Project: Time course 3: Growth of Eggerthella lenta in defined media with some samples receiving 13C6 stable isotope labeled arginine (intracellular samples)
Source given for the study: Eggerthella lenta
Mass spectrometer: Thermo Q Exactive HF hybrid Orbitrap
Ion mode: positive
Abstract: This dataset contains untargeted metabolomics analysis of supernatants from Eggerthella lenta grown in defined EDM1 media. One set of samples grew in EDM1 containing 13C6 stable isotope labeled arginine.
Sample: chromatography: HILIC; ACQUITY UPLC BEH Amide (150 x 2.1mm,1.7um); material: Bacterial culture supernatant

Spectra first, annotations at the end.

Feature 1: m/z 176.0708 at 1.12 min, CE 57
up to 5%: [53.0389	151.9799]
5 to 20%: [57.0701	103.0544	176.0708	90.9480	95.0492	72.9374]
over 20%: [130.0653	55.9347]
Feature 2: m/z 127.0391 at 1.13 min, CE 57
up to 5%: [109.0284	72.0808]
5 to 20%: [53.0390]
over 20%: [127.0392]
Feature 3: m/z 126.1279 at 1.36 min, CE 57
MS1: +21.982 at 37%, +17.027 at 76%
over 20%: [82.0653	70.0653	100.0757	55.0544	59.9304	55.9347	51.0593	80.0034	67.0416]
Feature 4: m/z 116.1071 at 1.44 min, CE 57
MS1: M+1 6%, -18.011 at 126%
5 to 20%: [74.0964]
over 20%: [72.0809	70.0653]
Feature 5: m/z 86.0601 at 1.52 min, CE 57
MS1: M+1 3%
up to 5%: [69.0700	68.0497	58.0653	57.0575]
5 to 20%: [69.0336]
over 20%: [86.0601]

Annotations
1 (176.0708): Ion C10H10NO2+, likely [M+H]+ of C10H9NO2; structure open.
Chance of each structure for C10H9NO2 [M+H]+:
  Indole-3-acetic acid, O=C(O)Cc1c[nH]c2ccccc12: 26%
  2-(1H-isoindol-1-yl)acetic acid, O=C(O)CC1N=Cc2ccccc21: 3%
  something else: 71%
Assigned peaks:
  53.0389: C4H5+ loss of C6H5NO2
  95.0492: C6H7O+ loss of C4H3NO
  103.0544: C8H7+ loss of C2H3NO2
  130.0653: C9H8N+ loss of CH2O2
  176.0708: C10H10NO2+ precursor
2 (127.0391): Composition C6H7O3+; not identified further.
Assigned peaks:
  53.0390: C4H5+ loss of C2H2O3
  109.0284: C6H5O2+ loss of H2O
  127.0392: C6H7O3+ precursor
3 (126.1279): Composition C8H16N+; not identified further.
Assigned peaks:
  55.0544: C4H7+ loss of C4H9N
  70.0653: C4H8N+ loss of C4H8
  82.0653: C5H8N+ loss of C3H8
4 (116.1071): Composition C6H14NO+; not identified further.
Assigned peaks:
  70.0653: C4H8N+ loss of C2H6O
  72.0809: C4H10N+ loss of C2H4O
  74.0964: C4H12N+ loss of C2H2O
5 (86.0601): Composition C4H8NO+; not identified further.
Assigned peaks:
  58.0653: C3H8N+ loss of CO
  68.0497: C4H6N+ loss of H2O
  69.0336: C4H5O+ loss of NH3
  86.0601: C4H8NO+ precursor
